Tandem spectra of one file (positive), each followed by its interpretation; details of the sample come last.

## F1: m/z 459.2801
m/z 89.060:1000(C4H9O2+) 133.086:523 177.112:110(C8H17O4+) 73.029:81(C3H5O2+) 87.044:75(C4H7O2+) 131.070:29 447.347:24 415.256:24 107.070:21
ID: decaethylene glycol, OCCOCCOCCOCCOCCOCCOCCOCCOCCOCCO; C20H42O11, [M+H]+. No standard was run. Class: Organooxygen compounds. Estimated probability 0.92. Retention time: 448 s.
Chance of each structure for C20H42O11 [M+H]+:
decaethylene glycol, OCCOCCOCCOCCOCCOCCOCCOCCOCCOCCO: 0.92
other: 0.08

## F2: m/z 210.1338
m/z 87.044:1000(C4H7O2+ (C4H13NO3 lost)) 175.097:523(C8H15O4+ (H2O + NH3 lost)) 168.077:481 150.066:246 149.060:242 105.034:146(C7H5O+ (CH15NO4 lost)) 84.960:104 131.070:89(C6H11O3+ (C2H9NO2 lost)) 89.060:82(C4H9O2+ (C4H11NO3 lost)) 80.948:73 59.050:71(C3H7O+ (C5H13NO4 lost)) 107.070:63(C4H11O3+ (C4H9NO2 lost)) 73.029:55(C3H5O2+ (C5H15NO3 lost)) 192.102:53 86.956:43 193.108:40(C8H17O5+ (NH3 lost)) 88.047:26 182.996:26 151.069:24 103.076:22
ID: Likely formula C8H16O5 ([M+NH4]+, ion C8H20NO5+). Estimated probability 0.97. Retention time: 452 s.
Chance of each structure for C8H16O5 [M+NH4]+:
2-[2-[2-(2-hydroxyethoxy)ethoxy]ethoxy]acetaldehyde, O=CCOCCOCCOCCO: 0.11
2-[2-(1,3-dioxolan-2-ylmethoxy)ethoxy]ethanol, OCCOCCOCC1OCCO1: 0.05
other: 0.84

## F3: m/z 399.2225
m/z 73.029:1000(C3H5O2+) 89.060:918(C4H9O2+) 133.086:506 177.112:90(C8H17O4+) 87.044:52(C4H7O2+) 71.086:50(C5H11+) 80.948:42 129.055:24
ID: Likely formula C17H34O10 ([M+H]+, ion C17H35O10+). Estimated probability 0.93. Retention time: 449 s.
Chance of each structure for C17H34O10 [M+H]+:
O=COCCOCCOCCOCCOCCOCCOCCOCCO (in silico): 0.17
O=C(O)CCOCCOCCOCCOCCOCCOCCOCCO: 0.15
other: 0.68

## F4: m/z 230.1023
m/z 230.103:1000(precursor) 104.071:243(C4H10NO2+ (C6H6O3 lost)) 212.092:148(C10H14NO4+ (H2O lost)) 126.055:125(C6H8NO2+ (C4H8O3 lost)) 132.066:122(C5H10NO3+ (C5H6O2 lost)) 200.092:115(C9H14NO4+ (CH2O lost)) 202.108:94(C9H16NO4+ (CO lost)) 98.060:94(C5H8NO+ (C5H8O4 lost)) 99.044:53(C5H7O2+ (C5H9NO3 lost)) 184.098:33(C9H14NO3+ (CH2O2 lost)) 57.034:32(C3H5O+ (C7H11NO4 lost)) 148.087:30 109.029:27(C6H5O2+ (C4H11NO3 lost)) 79.919:20
ID: Ion formula C10H16NO5+; adduct and structure open. Estimated probability 0.99. Retention time: 455 s.

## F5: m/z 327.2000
m/z 89.060:1000(C4H9O2+) 133.086:584 283.175:124(C12H27O7+ (C2H4O lost)) 73.029:122(C3H5O2+) 177.112:114(C8H17O4+ (C6H14O4 lost)) 87.044:69(C4H7O2+) 327.202:55(precursor) 239.150:26 107.071:23
ID: Ion formula C14H31O8+; adduct and structure open. Class: Organooxygen compounds. Estimated probability 1.00. Retention time: 446 s.

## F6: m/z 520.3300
m/z 89.060:1000(C4H9O2+) 133.086:559 177.113:177(C8H17O4+) 87.044:60(C4H7O2+) 80.948:58 429.104:41 197.029:38 274.908:37 159.028:34 272.139:34 66.916:30
ID: undecaethylene glycol, OCCOCCOCCOCCOCCOCCOCCOCCOCCOCCOCCO; C22H46O12, [M+NH4]+. No standard was run. Class: Organooxygen compounds. Estimated probability 0.94. Retention time: 446 s.
Chance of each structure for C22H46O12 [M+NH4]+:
undecaethylene glycol, OCCOCCOCCOCCOCCOCCOCCOCCOCCOCCOCCO: 0.94
other: 0.06

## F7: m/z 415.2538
m/z 89.060:1000(C4H9O2+) 133.086:550 177.112:117(C8H17O4+) 87.044:63(C4H7O2+) 73.029:62 131.070:23(C6H11O3+) 107.070:21(C4H11O3+) 371.228:20(C16H35O9+ (C2H4O lost))
ID: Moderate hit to Nonaethylene glycol, OCCOCCOCCOCCOCCOCCOCCOCCOCCO; C18H38O10 as [M+H]+. The formula is firmer than the structure. Belongs to Organic oxygen compounds / Organooxygen compounds. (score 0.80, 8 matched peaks). Retention time: 454 s.

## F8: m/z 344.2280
m/z 89.060:1000(C4H9O2+) 133.086:668 327.201:258(C14H31O8+ (NH3 lost)) 177.112:172(C8H17O4+ (C6H17NO4 lost)) 87.044:42(C4H7O2+) 163.076:30 105.034:29 283.175:28 107.070:26 221.139:24
ID: heptaethylene glycol, OCCOCCOCCOCCOCCOCCOCCO; C14H30O8, [M+NH4]+. No standard was run. Estimated probability 0.96. Retention time: 455 s.
Chance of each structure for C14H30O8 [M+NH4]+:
heptaethylene glycol, OCCOCCOCCOCCOCCOCCOCCO: 0.96
other: 0.04

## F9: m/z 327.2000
m/z 89.060:1000(C4H9O2+) 133.086:559 73.029:141(C3H5O2+) 177.112:131(C8H17O4+ (C6H14O4 lost)) 283.175:107(C12H27O7+ (C2H4O lost)) 87.044:72(C4H7O2+) 327.201:41(precursor) 107.071:21
ID: heptaethylene glycol, OCCOCCOCCOCCOCCOCCOCCO; C14H30O8, [M+H]+. No standard was run. Class: Organooxygen compounds. Estimated probability 0.99. Retention time: 456 s.
Chance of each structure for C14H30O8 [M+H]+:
heptaethylene glycol, OCCOCCOCCOCCOCCOCCOCCO: 0.99
other: 0.01

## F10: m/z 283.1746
m/z 89.060:1000(C4H9O2+ (C8H18O5 lost)) 133.086:500 239.149:152(C10H23O6+ (C2H4O lost)) 73.029:112 177.112:82(C8H17O4+ (C4H10O3 lost)) 87.044:75(C4H7O2+ (C8H20O5 lost)) 283.175:55(precursor) 107.070:28 151.097:21(C6H15O4+ (C6H12O3 lost)) 195.123:21(C8H19O5+ (C4H8O2 lost))
ID: Neutral formula C12H26O7 ([M+H]+); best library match Hexaethylene glycol, SMILES OCCOCCOCCOCCOCCOCCO. Regioisomers cannot be ruled out by MS2. Compound class: Organic oxygen compounds > Organooxygen compounds. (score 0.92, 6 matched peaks). Retention time: 450 s.

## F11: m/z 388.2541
m/z 89.060:1000(C4H9O2+) 133.086:625 177.112:193(C8H17O4+) 371.228:188(C16H35O9+ (NH3 lost)) 87.044:44(C4H7O2+) 283.176:26
ID: Octaethylene glycol, OCCOCCOCCOCCOCCOCCOCCOCCO; C16H34O9, [M+NH4]+. No standard was run. Class: Organooxygen compounds. Estimated probability 0.91. Retention time: 451 s.
Chance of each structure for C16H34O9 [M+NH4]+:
Octaethylene glycol, OCCOCCOCCOCCOCCOCCOCCOCCO: 0.91
other: 0.09

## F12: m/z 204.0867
m/z 60.045:1000(C2H6NO+ (C6H8O4 lost)) 204.087:550(precursor) 114.055:527(C5H8NO2+ (C3H6O3 lost)) 96.044:380(C5H6NO+ (C3H8O4 lost)) 97.028:288(C5H5O2+ (C3H9NO3 lost)) 126.055:242(C6H8NO2+ (C2H6O3 lost)) 138.055:124(C7H8NO2+ (CH6O3 lost)) 84.045:113(C4H6NO+ (C4H8O4 lost)) 168.066:107(C8H10NO3+ (2 H2O lost)) 68.050:106(C4H6N+ (C4H8O5 lost)) 85.029:92(C4H5O2+ (C4H9NO3 lost)) 110.060:77(C6H8NO+ (C2H6O4 lost)) 186.076:67(C8H12NO4+ (H2O lost)) 156.065:55(C7H10NO3+ (CH4O2 lost)) 127.039:52(C6H7O3+ (C2H7NO2 lost)) 99.044:46(C5H7O2+ (C3H7NO3 lost)) 73.029:45(C3H5O2+ (C5H9NO3 lost)) 144.065:38(C6H10NO3+ (C2H4O2 lost)) 145.050:37(C6H9O4+ (C2H5NO lost)) 98.060:30(C5H8NO+ (C3H6O4 lost)) 139.982:29 61.029:24(C2H5O2+ (C6H9NO3 lost)) 117.055:24 109.028:24(C6H5O2+ (C2H9NO3 lost))
ID: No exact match. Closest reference: Glucosamine, NC1C(O)OC(CO)C(O)C1O ([M+H-H2O]+ 162.0761), shifted by +42.0106 (+C2H2O). 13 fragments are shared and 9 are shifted. That gives C8H14NO5+. The formula is firmer than the structure. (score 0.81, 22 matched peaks). Retention time: 445 s.

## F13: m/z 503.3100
m/z 89.060:1000(C4H9O2+) 133.086:580 73.029:202 177.112:150(C8H17O4+) 87.044:108(C4H7O2+) 107.070:31(C4H11O3+) 447.350:23
ID: [M+H]+, C22H46O12, OCCOCCOCCOCCOCCOCCOCCOCCOCCOCCOCCO, undecaethylene glycol [level 2] No standard was run, so an isomer is possible. (Organic oxygen compounds / Organooxygen compounds). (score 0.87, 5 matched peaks). Retention time: 451 s.

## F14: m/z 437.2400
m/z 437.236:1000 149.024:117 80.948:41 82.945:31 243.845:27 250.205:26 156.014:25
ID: No confident match or formula. Retention time: 449 s.

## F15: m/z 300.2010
m/z 89.060:1000(C4H9O2+) 133.086:580 283.175:399(C12H27O7+ (NH3 lost)) 177.112:154 87.044:61(C4H7O2+) 195.123:27 284.179:26 239.149:24
ID: Hexaethylene glycol, OCCOCCOCCOCCOCCOCCO; C12H26O7, [M+NH4]+. No standard was run. Estimated probability 0.95. Retention time: 454 s.
Chance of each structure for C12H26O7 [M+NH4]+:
Hexaethylene glycol, OCCOCCOCCOCCOCCOCCO: 0.95
other: 0.05

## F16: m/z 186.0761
m/z 85.029:1000(C4H5O2+ (C4H7NO2 lost)) 114.055:705(C5H8NO2+ (C3H4O2 lost)) 186.076:656(precursor) 126.055:510(C6H8NO2+ (C2H4O2 lost)) 84.960:487 163.940:277 55.935:188 128.951:162 123.945:155 127.039:137(C6H7O3+ (C2H5NO lost)) 102.970:134 105.935:121 181.951:121 90.948:106 146.961:97 145.049:91(C6H9O4+ (C2H3N lost)) 119.975:84 143.997:77 135.945:72 84.045:68(C4H6NO+ (C4H6O3 lost)) 98.060:67(C5H8NO+ (C3H4O3 lost)) 99.044:64(C5H7O2+ (C3H5NO2 lost)) 120.981:61 144.066:58(C6H10NO3+ (C2H2O lost)) 162.007:54 168.065:52(C8H10NO3+ (H2O lost)) 57.034:46(C3H5O+ (C5H7NO3 lost)) 153.956:45 73.945:45 88.969:45 118.943:44 117.980:43 109.028:41(C6H5O2+ (C2H7NO2 lost)) 136.953:27 156.066:26 88.022:25
ID: Ion formula C8H12NO4+; adduct and structure open. Estimated probability 0.99. Retention time: 449 s.

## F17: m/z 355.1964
m/z 89.060:1000(C4H9O2+) 73.029:941(C3H5O2+) 133.086:564 177.112:76(C8H17O4+ (C7H14O5 lost)) 283.174:52(C12H27O7+ (C3H4O2 lost)) 87.044:48(C4H7O2+) 327.201:43(C14H31O8+ (CO lost)) 117.055:30 308.900:20
ID: Likely formula C15H30O9 ([M+H]+, ion C15H31O9+). Class: Carboxylic acids and derivatives. Estimated probability 0.98. Retention time: 451 s.
Chance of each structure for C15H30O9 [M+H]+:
O=COCCOCCOCCOCCOCCOCCOCCO (in silico): 0.22
other: 0.78

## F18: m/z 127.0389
m/z 109.028:1000(C6H5O2+ (H2O lost)) 81.034:363(C5H5O+ (CH2O2 lost)) 127.039:120(precursor) 84.960:79 110.032:41 69.034:39
ID: Ion formula C6H7O3+; adduct and structure open. Estimated probability 1.00. Retention time: 452 s.

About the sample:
Acquired on: Q Exactive
This injection: run type: blank; method: C18 reversed-phase UHPLC, Q Exactive, positive mode
Project: EMP 500 Metabolomics
Repository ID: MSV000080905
